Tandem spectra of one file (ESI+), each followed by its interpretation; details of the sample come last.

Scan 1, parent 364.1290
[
peak_mz: 91.054 | abundance: 33.5 | ann: C7H7+
peak_mz: 118.065 | abundance: 71.5 | ann: C8H8N+
peak_mz: 119.086 | abundance: 22.2 | ann: C9H11+
peak_mz: 146.060 | abundance: 17.5 | ann: C9H8NO+
peak_mz: 164.071 | abundance: 100.0 | ann: C9H10NO2+
peak_mz: 173.071 | abundance: 11.8 | ann: C10H9N2O+
peak_mz: 192.066 | abundance: 21.3 | ann: C10H10NO3+
peak_mz: 206.097 | abundance: 21.6 | ann: C15H12N+
peak_mz: 261.102 | abundance: 25.9 | ann: C17H13N2O+
peak_mz: 364.129 | abundance: 37.8 | ann: C20H18N3O4+ precursor
]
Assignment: Ion formula C20H18N3O4+; adduct and structure open. (p = 0.91). It comes off at 528 s.

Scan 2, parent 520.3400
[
peak_mz: 86.097 | abundance: 19.6 | ann: C5H12N+
peak_mz: 125.000 | abundance: 11.8 | ann: C2H6O4P+
peak_mz: 184.073 | abundance: 100.0 | ann: C5H15NO4P+
]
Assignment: C26H50NO7P, seen as [M+H]+: LPC 18:2. (lysophosphatidylcholine). It comes off at 719 s.

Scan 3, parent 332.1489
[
peak_mz: 91.054 | abundance: 13.7 | ann: C7H7+
peak_mz: 105.034 | abundance: 21.7 | ann: C7H5O+
peak_mz: 119.086 | abundance: 15.9 | ann: C9H11+
peak_mz: 149.060 | abundance: 100.0 | ann: C9H9O2+
peak_mz: 240.269 | abundance: 5.9
]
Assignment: C18H22NO5+; most likely C18H18O5 as [M+NH4]+. No structure assigned. (p = 0.96). It comes off at 700 s.
Candidates for C18H18O5 [M+NH4]+, with the chance of each: Diethylene glycol dibenzoate, O=C(OCCOCCOC(=O)c1ccccc1)c1ccccc1: 0.31; 2-phenyl-2-[(2-phenyl-1,3-dioxolan-2-yl)oxy]-1,3-dioxolane, c1ccc(C2(OC3(c4ccccc4)OCCO3)OCCO2)cc1: 0.04; other: 0.65

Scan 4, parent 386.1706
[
peak_mz: 128.058 | abundance: 27.1
peak_mz: 130.065 | abundance: 33.3 | ann: C9H8N+
peak_mz: 158.060 | abundance: 99.3 | ann: C10H8NO+
peak_mz: 172.076 | abundance: 44.1 | ann: C11H10NO+
peak_mz: 200.107 | abundance: 24.9 | ann: C13H14NO+
peak_mz: 202.050 | abundance: 28.4 | ann: C11H8NO3+
peak_mz: 214.123 | abundance: 100.0 | ann: C14H16NO+
peak_mz: 240.102 | abundance: 80.0 | ann: C15H14NO2+
peak_mz: 258.111 | abundance: 18.8 | ann: C15H16NO3+
peak_mz: 354.145 | abundance: 19.6 | ann: C19H20N3O4+
]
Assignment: C20H24N3O5+; most likely C20H23N3O5 as [M+H]+. No structure assigned. (p = 0.85). It comes off at 594 s.

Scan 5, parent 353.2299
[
peak_mz: 81.070 | abundance: 0.9 | ann: C6H9+
peak_mz: 112.112 | abundance: 0.6
peak_mz: 208.168 | abundance: 0.6
peak_mz: 295.151 | abundance: 0.8 | ann: C14H24NaO5+
peak_mz: 335.182 | abundance: 1.4
peak_mz: 335.218 | abundance: 10.2 | ann: C18H32NaO4+
peak_mz: 353.231 | abundance: 100.0 | ann: C18H34NaO5+ precursor
]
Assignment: C18H34NaO5+; most likely C18H34O5 as [M+Na]+. No structure assigned. (p = 0.95). It comes off at 541 s.

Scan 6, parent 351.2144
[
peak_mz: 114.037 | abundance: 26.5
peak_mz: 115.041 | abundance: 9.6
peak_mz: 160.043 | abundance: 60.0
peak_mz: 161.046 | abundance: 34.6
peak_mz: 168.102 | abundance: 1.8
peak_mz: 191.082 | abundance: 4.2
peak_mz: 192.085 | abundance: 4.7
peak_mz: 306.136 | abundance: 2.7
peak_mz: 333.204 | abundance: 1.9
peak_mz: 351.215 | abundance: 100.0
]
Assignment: No confident match or formula. It comes off at 576 s.

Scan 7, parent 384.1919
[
peak_mz: 170.097 | abundance: 41.9 | ann: C12H12N+
peak_mz: 252.113 | abundance: 42.9 | ann: C15H14N3O+
peak_mz: 278.092 | abundance: 38.3 | ann: C18H14O3+•
peak_mz: 306.160 | abundance: 16.6 | ann: C19H20N3O+
peak_mz: 308.175 | abundance: 100.0 | ann: C19H22N3O+
peak_mz: 316.130 | abundance: 27.3 | ann: C16H18N3O4+
peak_mz: 328.129 | abundance: 22.3 | ann: C17H18N3O4+
peak_mz: 334.155 | abundance: 23.5 | ann: C20H20N3O2+
peak_mz: 366.181 | abundance: 60.9 | ann: C21H24N3O3+
peak_mz: 384.192 | abundance: 34.9 | ann: C21H26N3O4+ precursor
]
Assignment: C21H26N3O4+; most likely C21H25N3O4 as [M+H]+. No structure assigned. (p = 0.89). It comes off at 690 s.

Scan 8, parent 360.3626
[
peak_mz: 72.081 | abundance: 6.6 | ann: C4H10N+
peak_mz: 91.054 | abundance: 8.1 | ann: C7H7+
peak_mz: 117.070 | abundance: 6.9 | ann: C9H9+
peak_mz: 119.086 | abundance: 100.0 | ann: C9H11+
peak_mz: 164.143 | abundance: 2.4
peak_mz: 240.269 | abundance: 14.5 | ann: C16H34N+
peak_mz: 360.363 | abundance: 38.5 | ann: C25H46N+ precursor
]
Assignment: Ion formula C25H46N+; adduct and structure open. Class: Benzene and substituted derivatives. (p = 1.00). It comes off at 653 s.

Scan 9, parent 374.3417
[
peak_mz: 79.054 | abundance: 0.9
peak_mz: 105.070 | abundance: 30.3 | ann: C8H9+
peak_mz: 133.065 | abundance: 32.2 | ann: C9H9O+
peak_mz: 240.269 | abundance: 24.0 | ann: C16H34N+
peak_mz: 374.342 | abundance: 100.0 | ann: C25H44NO+ precursor
]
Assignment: C25H44NO+; most likely C25H44NO as [M]+. No structure assigned. (p = 0.80). It comes off at 633 s.
Candidates for C25H44NO [M]+, with the chance of each: CCCCCCCCCCCCCC[N+](C)(C)Cc1ccc(C(C)=O)cc1 (in silico): 0.20; other: 0.80

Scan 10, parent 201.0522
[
peak_mz: 98.984 | abundance: 100.0 | ann: H4O4P+
peak_mz: 116.995 | abundance: 2.7
peak_mz: 127.015 | abundance: 35.9 | ann: C2H8O4P+
]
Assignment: C5H14O6P+; most likely C5H13O6P as [M+H]+. No structure assigned. (p = 0.99). It comes off at 570 s.
Candidates for C5H13O6P [M+H]+, with the chance of each: 2,3-dihydroxypropyl ethyl hydrogen phosphate, CCOP(=O)(O)OCC(O)CO: 0.26; 1,3-dihydroxypropan-2-yl ethyl hydrogen phosphate, CCOP(=O)(O)OC(CO)CO: 0.19; other: 0.55

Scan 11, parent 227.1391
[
peak_mz: 70.065 | abundance: 13.8 | ann: C4H8N+
peak_mz: 86.060 | abundance: 57.0 | ann: C4H8NO+
peak_mz: 86.097 | abundance: 100.0 | ann: C5H12N+
peak_mz: 114.055 | abundance: 5.0 | ann: C5H8NO2+
peak_mz: 124.112 | abundance: 7.5 | ann: C8H14N+
peak_mz: 153.139 | abundance: 35.0 | ann: C9H17N2+
peak_mz: 181.134 | abundance: 37.4 | ann: C10H17N2O+
peak_mz: 199.144 | abundance: 8.1 | ann: C10H19N2O2+
peak_mz: 209.129 | abundance: 8.1 | ann: C11H17N2O2+
peak_mz: 227.140 | abundance: 74.3 | ann: C11H19N2O3+ precursor
]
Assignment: C11H19N2O3+; most likely C11H18N2O3 as [M+H]+. No structure assigned. Class: Carboxylic acids and derivatives. (p = 0.98). It comes off at 490 s.
Candidates for C11H18N2O3 [M+H]+, with the chance of each: CC(C)CC1NC(=O)C2C(O)CCN2C1=O: 0.27; cyclo(L-Leu-L-4-Hyp), CC(C)CC1NC(=O)C2CC(O)CN2C1=O: 0.12; cyclo(2-Hydroxy-Pro-Leu), CC(C)CC1NC(=O)C2(O)CCCN2C1=O: 0.09; CCC(C)C1NC(=O)C2C(O)CCN2C1=O: 0.06; CC(C)CC1N=C(O)C2CCC(O)N2C1=O: 0.06; other: 0.40

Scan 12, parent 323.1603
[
peak_mz: 84.081 | abundance: 3.7
peak_mz: 117.034 | abundance: 6.0 | ann: C8H5O+
peak_mz: 130.086 | abundance: 2.6 | ann: C6H12NO2+
peak_mz: 145.029 | abundance: 40.9 | ann: C9H5O2+
peak_mz: 147.113 | abundance: 3.7 | ann: C6H15N2O2+
peak_mz: 149.060 | abundance: 2.3 | ann: C9H9O2+
peak_mz: 177.055 | abundance: 100.0 | ann: C10H9O3+
peak_mz: 323.159 | abundance: 5.9 | ann: C16H23N2O5+ precursor
]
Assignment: Level 3: related to the [M+H]+ ion of Feruloylputrescine, COc1cc(C=CC(=O)NCCCCN)ccc1O, with +C2H2O2 (+58.0055 Da). That gives C16H22N2O5 ([M+H]+). The scaffold is a hypothesis. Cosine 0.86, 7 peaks. It comes off at 469 s.

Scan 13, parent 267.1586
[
peak_mz: 97.065 | abundance: 11.1 | ann: C6H9O+
peak_mz: 121.101 | abundance: 14.7 | ann: C9H13+
peak_mz: 123.080 | abundance: 11.8 | ann: C8H11O+
peak_mz: 125.060 | abundance: 22.4 | ann: C7H9O2+
peak_mz: 149.096 | abundance: 17.4 | ann: C10H13O+
peak_mz: 163.112 | abundance: 10.9 | ann: C11H15O+
peak_mz: 191.107 | abundance: 18.1 | ann: C12H15O2+
peak_mz: 209.117 | abundance: 100.0 | ann: C12H17O3+
peak_mz: 249.148 | abundance: 28.9 | ann: C15H21O3+
peak_mz: 267.158 | abundance: 70.7 | ann: C15H23O4+ precursor
]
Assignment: Ion formula C15H23O4+; adduct and structure open. (p = 1.00). It comes off at 546 s.

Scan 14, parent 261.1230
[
peak_mz: 70.065 | abundance: 64.0 | ann: C4H8N+ pyrrolinium (proline/pyrrolidine immonium)
peak_mz: 98.060 | abundance: 26.9 | ann: C5H8NO+
peak_mz: 107.049 | abundance: 34.9 | ann: C7H7O+ hydroxybenzyl
peak_mz: 113.071 | abundance: 7.1 | ann: C5H9N2O+
peak_mz: 120.081 | abundance: 14.3
peak_mz: 136.076 | abundance: 94.5 | ann: C8H10NO+ tyrosine immonium
peak_mz: 154.074 | abundance: 7.0
peak_mz: 155.082 | abundance: 14.0 | ann: C7H11N2O2+ (piece *C1N=C(O)C2CCCN2C1=O)
peak_mz: 233.129 | abundance: 7.9 | ann: C13H17N2O2+
peak_mz: 261.124 | abundance: 100.0 | ann: C14H17N2O3+ precursor
]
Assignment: C14H16N2O3, seen as [M+H]+. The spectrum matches cyclo(tyrosyl-prolyl), O=C1C(Cc2ccc(O)cc2)N=C(O)C2CCCN12 (MSI level 2). Stereochemistry is not determined. (Organic acids and derivatives / Carboxylic acids and derivatives). It comes off at 487 s.

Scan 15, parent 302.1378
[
peak_mz: 130.065 | abundance: 16.1 | ann: C9H8N+
peak_mz: 148.076 | abundance: 10.0 | ann: C9H10NO+
peak_mz: 158.060 | abundance: 50.1 | ann: C10H8NO+
peak_mz: 172.076 | abundance: 30.7 | ann: C11H10NO+
peak_mz: 200.107 | abundance: 20.9 | ann: C13H14NO+
peak_mz: 214.123 | abundance: 100.0 | ann: C14H16NO+
peak_mz: 242.118 | abundance: 13.0 | ann: C15H16NO2+
peak_mz: 246.076 | abundance: 19.4 | ann: C13H12NO4+
peak_mz: 256.133 | abundance: 11.1 | ann: C16H18NO2+
peak_mz: 302.138 | abundance: 8.1 | ann: C17H20NO4+ precursor
]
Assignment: C17H20NO4+; most likely C17H19NO4 as [M+H]+. No structure assigned. (p = 0.82). It comes off at 651 s.

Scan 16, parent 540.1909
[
peak_mz: 106.065 | abundance: 100.0 | ann: C7H8N+
peak_mz: 114.037 | abundance: 4.5 | ann: C5H8NS+
peak_mz: 118.065 | abundance: 8.1 | ann: C8H8N+
peak_mz: 146.060 | abundance: 5.2 | ann: C9H8NO+
peak_mz: 160.043 | abundance: 11.4 | ann: C6H10NO2S+
peak_mz: 164.071 | abundance: 6.3 | ann: C9H10NO2+
peak_mz: 173.071 | abundance: 5.3 | ann: C10H9N2O+
peak_mz: 201.066 | abundance: 6.8
peak_mz: 333.090 | abundance: 6.8
peak_mz: 364.129 | abundance: 10.1
]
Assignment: C26H30N5O6S+; most likely C26H29N5O6S as [M+H]+. No structure assigned. Class: Peptidomimetics. (p = 0.97). It comes off at 527 s.

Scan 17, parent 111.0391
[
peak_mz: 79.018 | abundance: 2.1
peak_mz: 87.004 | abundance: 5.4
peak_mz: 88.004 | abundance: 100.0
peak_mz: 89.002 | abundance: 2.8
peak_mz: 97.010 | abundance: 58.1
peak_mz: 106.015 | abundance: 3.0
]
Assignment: No annotation. It comes off at 556 s.

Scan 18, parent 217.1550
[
peak_mz: 70.065 | abundance: 6.8 | ann: C4H8N+
peak_mz: 72.081 | abundance: 55.1 | ann: C4H10N+
peak_mz: 86.097 | abundance: 100.0 | ann: C5H12N+
peak_mz: 104.071 | abundance: 7.4 | ann: C4H10NO2+
peak_mz: 110.071 | abundance: 4.2
peak_mz: 118.086 | abundance: 12.8 | ann: C5H12NO2+
peak_mz: 166.946 | abundance: 7.2
peak_mz: 184.956 | abundance: 13.3
peak_mz: 194.941 | abundance: 17.6
peak_mz: 212.952 | abundance: 9.7
]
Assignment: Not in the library, but it fragments like H-Leu-Ile-OH (CCC(C)C(NC(=O)C(N)CC(C)C)C(=O)O) offset by -28.0313 = -C2H4. Ion C10H21N2O3+, neutral C10H20N2O3. The scaffold is a hypothesis. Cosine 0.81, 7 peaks. It comes off at 444 s.

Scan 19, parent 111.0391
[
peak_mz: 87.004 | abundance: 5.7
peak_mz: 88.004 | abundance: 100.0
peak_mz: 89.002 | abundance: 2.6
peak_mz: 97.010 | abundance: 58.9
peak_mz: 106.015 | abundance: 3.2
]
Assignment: Unassigned. It comes off at 617 s.

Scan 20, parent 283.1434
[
peak_mz: 81.070 | abundance: 2.4
peak_mz: 95.086 | abundance: 2.7
peak_mz: 109.101 | abundance: 2.1
peak_mz: 212.058 | abundance: 100.0 | ann: C12H8N2O2+•
peak_mz: 213.066 | abundance: 7.6 | ann: C12H9N2O2+
peak_mz: 227.082 | abundance: 76.2 | ann: C13H11N2O2+
peak_mz: 253.097 | abundance: 61.1 | ann: C15H13N2O2+
peak_mz: 268.120 | abundance: 63.3 | ann: C16H16N2O2+•
peak_mz: 283.143 | abundance: 68.0 | ann: C17H19N2O2+ precursor
]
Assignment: Tentative composition C17H19N2O2+. (p = 0.60). It comes off at 711 s.

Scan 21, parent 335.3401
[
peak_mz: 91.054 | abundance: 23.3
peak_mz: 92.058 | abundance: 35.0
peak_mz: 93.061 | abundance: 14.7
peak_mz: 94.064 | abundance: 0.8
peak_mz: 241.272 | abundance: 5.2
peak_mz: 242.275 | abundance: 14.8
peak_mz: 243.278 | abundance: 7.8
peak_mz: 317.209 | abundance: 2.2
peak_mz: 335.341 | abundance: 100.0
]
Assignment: No confident match or formula. It comes off at 647 s.

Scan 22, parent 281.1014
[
peak_mz: 81.034 | abundance: 90.8 | ann: C5H5O+
peak_mz: 120.081 | abundance: 22.9
peak_mz: 191.070 | abundance: 32.3 | ann: C11H11O3+
peak_mz: 204.078 | abundance: 26.9 | ann: C12H12O3+•
peak_mz: 219.066 | abundance: 21.4 | ann: C12H11O4+
peak_mz: 220.074 | abundance: 20.4 | ann: C12H12O4+•
peak_mz: 221.081 | abundance: 65.2 | ann: C12H13O4+
peak_mz: 235.096 | abundance: 24.1 | ann: C13H15O4+
peak_mz: 263.091 | abundance: 100.0 | ann: C14H15O5+
peak_mz: 281.101 | abundance: 25.0 | ann: C14H17O6+ precursor
]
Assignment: Formula only (level 4): C14H16O6, [M+H]+. It comes off at 483 s.

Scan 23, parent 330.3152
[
peak_mz: 70.065 | abundance: 8.1 | ann: C4H8N+
peak_mz: 88.076 | abundance: 18.1
peak_mz: 91.054 | abundance: 86.6 | ann: C7H7+
peak_mz: 102.091 | abundance: 6.1
peak_mz: 106.086 | abundance: 8.3
peak_mz: 117.070 | abundance: 39.3 | ann: C9H9+
peak_mz: 119.085 | abundance: 25.6 | ann: C9H11+
peak_mz: 238.253 | abundance: 24.7 | ann: C16H32N+
peak_mz: 312.326 | abundance: 9.9
peak_mz: 330.313 | abundance: 100.0 | ann: C23H40N+ precursor
]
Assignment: Ion formula C23H40N+; adduct and structure open. Class: Benzene and substituted derivatives. (p = 0.97). It comes off at 629 s.

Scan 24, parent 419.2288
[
peak_mz: 72.081 | abundance: 100.0 | ann: C4H10N+
peak_mz: 129.102 | abundance: 11.6 | ann: C6H13N2O+
peak_mz: 136.076 | abundance: 45.3 | ann: C8H10NO+
peak_mz: 157.097 | abundance: 6.0 | ann: C7H13N2O2+
peak_mz: 171.149 | abundance: 6.1 | ann: C9H19N2O+
peak_mz: 221.092 | abundance: 15.2 | ann: C11H13N2O3+
peak_mz: 235.144 | abundance: 14.3 | ann: C13H19N2O2+
peak_mz: 256.165 | abundance: 5.3 | ann: C12H22N3O3+
peak_mz: 263.139 | abundance: 7.8 | ann: C14H19N2O3+
peak_mz: 320.160 | abundance: 15.9 | ann: C16H22N3O4+
]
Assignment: C21H31N4O5+; most likely C21H30N4O5 as [M+H]+. No structure assigned. Class: Carboxylic acids and derivatives. (p = 0.97). It comes off at 572 s.
Candidates for C21H30N4O5 [M+H]+, with the chance of each: CC(C)C1NC(=O)CNC(=O)C(Cc2ccc(O)cc2)NC(=O)C(C(C)C)NC1=O (in silico): 0.17; CC(C)C1NC(=O)C(Cc2ccc(O)cc2)NC(=O)CNC(=O)C(C(C)C)NC1=O (in silico): 0.07; other: 0.76

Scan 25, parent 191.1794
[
peak_mz: 83.086 | abundance: 18.0 | ann: C6H11+
peak_mz: 91.054 | abundance: 15.8 | ann: C7H7+
peak_mz: 93.070 | abundance: 22.3 | ann: C7H9+
peak_mz: 107.049 | abundance: 25.8
peak_mz: 107.086 | abundance: 45.2 | ann: C8H11+
peak_mz: 119.086 | abundance: 27.7 | ann: C9H11+
peak_mz: 121.101 | abundance: 34.1 | ann: C9H13+
peak_mz: 135.081 | abundance: 22.4
peak_mz: 135.117 | abundance: 100.0 | ann: C10H15+
peak_mz: 191.180 | abundance: 19.9 | ann: C14H23+ precursor
]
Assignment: Ion formula C14H23+; adduct and structure open. (p = 1.00). It comes off at 679 s.

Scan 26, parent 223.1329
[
peak_mz: 81.070 | abundance: 11.4 | ann: C6H9+
peak_mz: 97.065 | abundance: 9.4 | ann: C6H9O+
peak_mz: 121.101 | abundance: 4.9 | ann: C9H13+
peak_mz: 149.060 | abundance: 8.5 | ann: C9H9O2+
peak_mz: 155.975 | abundance: 6.5
peak_mz: 159.117 | abundance: 7.8 | ann: C12H15+
peak_mz: 177.127 | abundance: 19.2 | ann: C12H17O+
peak_mz: 177.956 | abundance: 5.3
peak_mz: 205.122 | abundance: 10.8 | ann: C13H17O2+
peak_mz: 223.133 | abundance: 100.0 | ann: C13H19O3+ precursor
]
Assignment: C13H19O3+; most likely C13H18O3 as [M+H]+. No structure assigned. (p = 0.82). It comes off at 629 s.
Candidates for C13H18O3 [M+H]+, with the chance of each: CC1=C2CC(C(=O)O)CCC2(C)CCC1=O: 0.10; other: 0.90

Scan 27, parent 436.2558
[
peak_mz: 72.081 | abundance: 100.0 | ann: C4H10N+
peak_mz: 129.102 | abundance: 16.7 | ann: C6H13N2O+
peak_mz: 136.076 | abundance: 50.2 | ann: C8H10NO+
peak_mz: 221.092 | abundance: 18.7 | ann: C11H13N2O3+
peak_mz: 235.144 | abundance: 18.1 | ann: C13H19N2O2+
peak_mz: 256.166 | abundance: 18.6 | ann: C12H22N3O3+
peak_mz: 263.138 | abundance: 12.8 | ann: C14H19N2O3+
peak_mz: 320.160 | abundance: 37.4 | ann: C16H22N3O4+
peak_mz: 391.234 | abundance: 16.5 | ann: C20H31N4O4+
peak_mz: 419.228 | abundance: 11.2 | ann: C21H31N4O5+
]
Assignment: C21H34N5O5+; most likely C21H30N4O5 as [M+NH4]+. No structure assigned. (p = 0.91). It comes off at 572 s.
Candidates for C21H30N4O5 [M+NH4]+, with the chance of each: CC(C)C1NC(=O)CNC(=O)C(Cc2ccc(O)cc2)NC(=O)C(C(C)C)NC1=O (in silico): 0.17; CC(C)C1NC(=O)C(Cc2ccc(O)cc2)NC(=O)CNC(=O)C(C(C)C)NC1=O (in silico): 0.04; other: 0.79

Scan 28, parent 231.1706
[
peak_mz: 70.065 | abundance: 3.3
peak_mz: 72.081 | abundance: 100.0 | ann: C4H10N+
peak_mz: 84.081 | abundance: 8.3 | ann: C5H10N+
peak_mz: 86.097 | abundance: 4.5 | ann: C5H12N+
peak_mz: 97.065 | abundance: 4.0
peak_mz: 129.102 | abundance: 5.3 | ann: C6H13N2O+
peak_mz: 132.102 | abundance: 44.8 | ann: C6H14NO2+
peak_mz: 184.957 | abundance: 3.8
peak_mz: 207.973 | abundance: 7.7
peak_mz: 231.170 | abundance: 7.0 | ann: C11H23N2O3+ precursor
]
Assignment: C11H23N2O3+; most likely C11H22N2O3 as [M+H]+. No structure assigned. Class: Carboxylic acids and derivatives. (p = 0.95). It comes off at 463 s.
Candidates for C11H22N2O3 [M+H]+, with the chance of each: Valylleucine, CC(C)CC(NC(=O)C(N)C(C)C)C(=O)O: 0.08; ValylIsoleucine, CCC(C)C(NC(=O)C(N)C(C)C)C(=O)O: 0.05; other: 0.87

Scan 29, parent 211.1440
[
peak_mz: 70.065 | abundance: 48.1 | ann: C4H8N+
peak_mz: 86.097 | abundance: 61.0 | ann: C5H12N+
peak_mz: 95.086 | abundance: 20.7 | ann: C7H11+
peak_mz: 98.060 | abundance: 25.7 | ann: C5H8NO+
peak_mz: 107.086 | abundance: 15.2 | ann: C8H11+
peak_mz: 109.101 | abundance: 54.1 | ann: C8H13+
peak_mz: 119.086 | abundance: 15.5 | ann: C9H11+
peak_mz: 135.117 | abundance: 42.7 | ann: C10H15+
peak_mz: 175.148 | abundance: 14.5
peak_mz: 211.144 | abundance: 100.0 | ann: C11H19N2O2+ precursor
]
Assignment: C11H19N2O2+; most likely C11H18N2O2 as [M+H]+. No structure assigned. (p = 0.95). It comes off at 527 s.

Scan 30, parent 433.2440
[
peak_mz: 72.081 | abundance: 81.1 | ann: C4H10N+
peak_mz: 136.076 | abundance: 100.0 | ann: C8H10NO+
peak_mz: 143.118 | abundance: 16.5 | ann: C7H15N2O+
peak_mz: 171.113 | abundance: 16.5 | ann: C8H15N2O2+
peak_mz: 171.149 | abundance: 14.0 | ann: C9H19N2O+
peak_mz: 207.113 | abundance: 32.6 | ann: C11H15N2O2+
peak_mz: 235.108 | abundance: 45.1 | ann: C12H15N2O3+
peak_mz: 235.144 | abundance: 19.7 | ann: C13H19N2O2+
peak_mz: 263.139 | abundance: 19.0 | ann: C14H19N2O3+
peak_mz: 334.176 | abundance: 24.0 | ann: C17H24N3O4+
]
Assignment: C22H33N4O5+; most likely C22H32N4O5 as [M+H]+. No structure assigned. Class: Carboxylic acids and derivatives. (p = 0.97). It comes off at 586 s.
Candidates for C22H32N4O5 [M+H]+, with the chance of each: CC1NC(=O)C(Cc2ccc(O)cc2)NC(=O)C(C(C)C)NC(=O)C(C(C)C)NC1=O (in silico): 0.09; CC1NC(=O)C(C(C)C)NC(=O)C(C(C)C)NC(=O)C(Cc2ccc(O)cc2)NC1=O (in silico): 0.08; other: 0.83

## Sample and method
Instrument: Q Exactive
Run details: method: Scherzo column, positive ESI, Q Exactive; run type: pooled QC
Project: Tomato Endophyte Positive Mode
Repository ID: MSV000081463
